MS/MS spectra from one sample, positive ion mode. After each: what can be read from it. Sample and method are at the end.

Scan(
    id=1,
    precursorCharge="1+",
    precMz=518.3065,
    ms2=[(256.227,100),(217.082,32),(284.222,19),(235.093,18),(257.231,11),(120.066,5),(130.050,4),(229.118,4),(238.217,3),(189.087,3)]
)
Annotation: Ion C24H44N3O9+, likely [M+H]+ of C24H43N3O9; structure open. Confidence 0.98. Retention 326 s.
Peaks:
284.222: C16H30NO3+
256.227: C15H30NO2+
235.093: C8H15N2O6+
229.118: C10H17N2O4+
217.082: C8H13N2O5+
130.050: C5H8NO3+
120.066: C4H10NO3+
Ranked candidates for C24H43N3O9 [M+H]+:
CCCCCCCC(O)CC(=O)NC(C(=O)NC(CC(=O)O)C(=O)NC(C(=O)O)C(C)O)C(C)CC (in silico): 0.07
CCCCCCCC(O)CC(=O)NC(CC(C)C)C(=O)NC(CC(=O)O)C(=O)NC(C(=O)O)C(C)O (in silico): 0.03
something else: 0.90

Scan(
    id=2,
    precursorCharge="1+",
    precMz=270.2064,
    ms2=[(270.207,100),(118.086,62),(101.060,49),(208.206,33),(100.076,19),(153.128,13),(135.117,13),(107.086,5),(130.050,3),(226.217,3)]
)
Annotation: Composition C15H28NO3+; not identified further. Confidence 1.00. Retention 327 s.
Peaks:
270.207: C15H28NO3+ precursor
226.217: C14H28NO+ (CO2 lost)
208.206: C14H26N+ (CH2O3 lost)
153.128: C10H17O+
135.117: C10H15+
130.050: C5H8NO3+
118.086: C5H12NO2+
107.086: C8H11+
101.060: C5H9O2+
100.076: C5H10NO+

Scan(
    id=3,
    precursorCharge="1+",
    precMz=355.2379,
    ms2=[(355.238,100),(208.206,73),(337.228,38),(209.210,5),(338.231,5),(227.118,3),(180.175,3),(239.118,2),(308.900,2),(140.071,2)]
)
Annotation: Composition C22H31N2O2+; not identified further. Confidence 0.95. Retention 327 s.
Peaks:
355.238: C22H31N2O2+ precursor
337.228: C22H29N2O+ (H2O lost)
227.118: C14H15N2O+
208.206: C14H26N+

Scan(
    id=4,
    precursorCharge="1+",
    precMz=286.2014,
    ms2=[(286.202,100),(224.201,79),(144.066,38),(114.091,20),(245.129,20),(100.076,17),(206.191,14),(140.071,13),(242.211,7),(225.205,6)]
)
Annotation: Composition C15H28NO4+; not identified further. Confidence 1.00. Retention 332 s.
Peaks:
286.202: C15H28NO4+ precursor
242.211: C14H28NO2+ (CO2 lost)
224.201: C14H26NO+ (CH2O3 lost)
206.191: C14H24N+ (CH4O4 lost)
144.066: C6H10NO3+
140.071: C7H10NO2+
114.091: C6H12NO+
100.076: C5H10NO+

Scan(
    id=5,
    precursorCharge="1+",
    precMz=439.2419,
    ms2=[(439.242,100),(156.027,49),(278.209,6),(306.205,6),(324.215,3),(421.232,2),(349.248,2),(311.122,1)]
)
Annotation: Ion C20H36N2NaO7+, likely [M+Na]+ of C20H36N2O7; structure open. Confidence 1.00. Retention 333 s.
Peaks:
439.242: C20H36N2NaO7+ precursor
421.232: C20H34N2NaO6+ (H2O lost)
324.215: C16H31NNaO4+
306.205: C16H29NNaO3+
278.209: C15H29NNaO2+
156.027: C4H7NNaO4+
Ranked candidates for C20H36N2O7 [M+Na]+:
CCCCCCCC(O)CC(=O)NC(CC(C)C)C(=O)NC(CC(=O)O)C(=O)O (in silico): 0.06
CCCCCCCC(O)CC(=O)NC(C(=O)NC(CC(=O)O)C(=O)O)C(C)CC (in silico): 0.05
something else: 0.89

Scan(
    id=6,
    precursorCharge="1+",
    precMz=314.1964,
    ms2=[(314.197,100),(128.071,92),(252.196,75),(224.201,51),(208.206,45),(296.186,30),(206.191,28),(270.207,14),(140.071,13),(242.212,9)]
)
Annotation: Composition C16H28NO5+; not identified further. Confidence 0.99. Retention 343 s.
Peaks:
314.197: C16H28NO5+ precursor
296.186: C16H26NO4+ (H2O lost)
270.207: C15H28NO3+ (CO2 lost)
252.196: C15H26NO2+ (CH2O3 lost)
242.212: C14H28NO2+ (C2O3 lost)
224.201: C14H26NO+ (C2H2O4 lost)
208.206: C14H26N+
206.191: C14H24N+
140.071: C7H10NO2+
128.071: C6H10NO2+

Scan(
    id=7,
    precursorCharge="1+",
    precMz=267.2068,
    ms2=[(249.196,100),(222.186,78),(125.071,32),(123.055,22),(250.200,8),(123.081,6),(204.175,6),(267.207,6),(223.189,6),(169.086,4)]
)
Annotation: Ion C15H27N2O2+, likely [M+H]+ of C15H26N2O2; structure open. Confidence 0.82. Retention 347 s.
Peaks:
267.207: C15H27N2O2+ precursor
249.196: C15H25N2O+ (H2O lost)
222.186: C14H24NO+ (CH3NO lost)
204.175: C14H22N+ (CH5NO2 lost)
125.071: C6H9N2O+
123.081: C8H11O+
123.055: C6H7N2O+

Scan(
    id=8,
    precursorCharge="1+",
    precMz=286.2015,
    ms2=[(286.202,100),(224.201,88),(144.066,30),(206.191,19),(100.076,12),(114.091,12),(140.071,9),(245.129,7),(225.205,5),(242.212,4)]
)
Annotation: Composition C15H28NO4+; not identified further. Confidence 1.00. Retention 359 s.
Peaks:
286.202: C15H28NO4+ precursor
242.212: C14H28NO2+ (CO2 lost)
224.201: C14H26NO+ (CH2O3 lost)
206.191: C14H24N+ (CH4O4 lost)
144.066: C6H10NO3+
140.071: C7H10NO2+
114.091: C6H12NO+
100.076: C5H10NO+

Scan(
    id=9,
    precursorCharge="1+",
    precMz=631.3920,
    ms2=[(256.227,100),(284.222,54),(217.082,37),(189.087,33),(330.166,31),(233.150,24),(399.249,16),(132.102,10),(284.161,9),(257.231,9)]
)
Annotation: Ion C30H55N4O10+, likely [M+H]+ of C30H54N4O10; structure open. Confidence 0.99. Retention 369 s.
Peaks:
399.249: C20H35N2O6+
330.166: C14H24N3O6+
284.222: C16H30NO3+
284.161: C13H22N3O4+
256.227: C15H30NO2+
233.150: C10H21N2O4+
217.082: C8H13N2O5+
189.087: C7H13N2O4+
132.102: C6H14NO2+

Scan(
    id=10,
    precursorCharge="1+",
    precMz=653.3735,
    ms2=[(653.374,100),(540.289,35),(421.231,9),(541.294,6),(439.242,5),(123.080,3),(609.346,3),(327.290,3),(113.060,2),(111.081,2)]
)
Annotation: Ion C30H54N4NaO10+, likely [M+Na]+ of C30H54N4O10; structure open. This ion alone may not settle the call. Confidence 0.92. Retention 370 s.
Peaks:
653.374: C30H54N4NaO10+ precursor
609.346: C28H50N4NaO9+ (C2H4O lost)
540.289: C24H43N3NaO9+
327.290: C20H39O3+
123.080: C8H11O+
113.060: C6H9O2+
111.081: C7H11O+

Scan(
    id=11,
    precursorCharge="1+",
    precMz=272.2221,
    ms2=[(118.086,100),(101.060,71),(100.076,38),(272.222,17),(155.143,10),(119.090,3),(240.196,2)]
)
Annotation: Composition C15H30NO3+; not identified further. Confidence 1.00. Retention 408 s.
Peaks:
272.222: C15H30NO3+ precursor
155.143: C10H19O+
118.086: C5H12NO2+
101.060: C5H9O2+
100.076: C5H10NO+

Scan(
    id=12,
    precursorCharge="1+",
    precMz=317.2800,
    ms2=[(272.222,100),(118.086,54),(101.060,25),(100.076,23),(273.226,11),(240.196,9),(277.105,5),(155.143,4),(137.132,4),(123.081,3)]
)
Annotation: Tentative composition C17H37N2O3+. Confidence 0.88. Retention 408 s.
Peaks:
272.222: C15H30NO3+ (C2H7N lost)
240.196: C14H26NO2+ (C3H11NO lost)
155.143: C10H19O+
118.086: C5H12NO2+
101.060: C5H9O2+
100.076: C5H10NO+

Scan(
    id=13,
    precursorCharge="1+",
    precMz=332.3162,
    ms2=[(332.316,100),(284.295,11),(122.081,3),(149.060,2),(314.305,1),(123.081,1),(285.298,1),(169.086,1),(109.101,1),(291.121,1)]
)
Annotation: Tentative composition C19H42NO3+. Confidence 0.85. Retention 413 s.
Peaks:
332.316: C19H42NO3+ precursor
314.305: C19H40NO2+ (H2O lost)
284.295: C18H38NO+ (CH4O2 lost)
123.081: C8H11O+
122.081: C4H12NO3+
109.101: C8H13+

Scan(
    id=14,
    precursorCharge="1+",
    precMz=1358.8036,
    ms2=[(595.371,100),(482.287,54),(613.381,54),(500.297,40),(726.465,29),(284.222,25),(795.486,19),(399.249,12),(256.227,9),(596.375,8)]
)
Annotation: No annotation. Retention 429 s.

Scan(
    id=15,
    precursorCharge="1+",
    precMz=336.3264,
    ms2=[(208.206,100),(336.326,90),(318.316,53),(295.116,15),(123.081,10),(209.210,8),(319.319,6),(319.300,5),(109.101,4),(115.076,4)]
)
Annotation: Ion C22H42NO+, likely [M+H]+ of C22H41NO; structure open. Confidence 0.91. Retention 432 s.
Peaks:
336.326: C22H42NO+ precursor
319.300: C22H39O+ (NH3 lost)
318.316: C22H40N+ (H2O lost)
208.206: C14H26N+
123.081: C8H11O+
109.101: C8H13+

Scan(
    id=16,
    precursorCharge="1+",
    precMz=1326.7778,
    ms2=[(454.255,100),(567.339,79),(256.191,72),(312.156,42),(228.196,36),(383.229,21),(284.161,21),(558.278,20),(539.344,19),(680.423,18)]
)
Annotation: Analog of Arthrofactin (CCCCCCCC1CC(=O)NC(CC(C)C)C(=O)NC(CC(=O)O)C(=O)NC(C(C)O)C(=O)NC(CC(C)C)C(=O)NC(CC(C)C)C(=O)NC(CO)C(=O)NC(CC(C)C)C(=O)NC(CO)C(=O)NC(C(C)CC)C(=O)NC(C(C)CC)C(=O)NC(CC(=O)O)C(=O)O1); mass difference -28.0313, -C2H4. 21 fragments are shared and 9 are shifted. Ion C62H108N11O20+, neutral C62H107N11O20. The scaffold is a hypothesis. Retention 449 s.
Peaks:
312.156: C14H22N3O5+
284.161: C13H22N3O4+
256.191: C14H26NO3+
228.196: C13H26NO2+

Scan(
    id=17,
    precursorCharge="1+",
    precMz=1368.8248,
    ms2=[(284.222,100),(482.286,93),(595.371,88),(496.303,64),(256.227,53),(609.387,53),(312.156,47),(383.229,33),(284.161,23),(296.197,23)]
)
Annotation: Formula C65H113N11O20 ([M+H]+), rings plus double bonds: 15. No structure assigned. Retention 470 s.
Peaks:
312.156: C14H22N3O5+
296.197: C15H26N3O3+
284.222: C16H30NO3+
284.161: C13H22N3O4+
256.227: C15H30NO2+

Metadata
Source: Pseudomonas sp. OV657
Acquired on: Q Exactive
Method: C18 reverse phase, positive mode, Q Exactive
Medium: R2A
Extract: methanol-water (1:1)
Strain: Pseudomonas sp. OV657
Material: culture supernatant
Dataset: Populus trees 153 microbial isolates
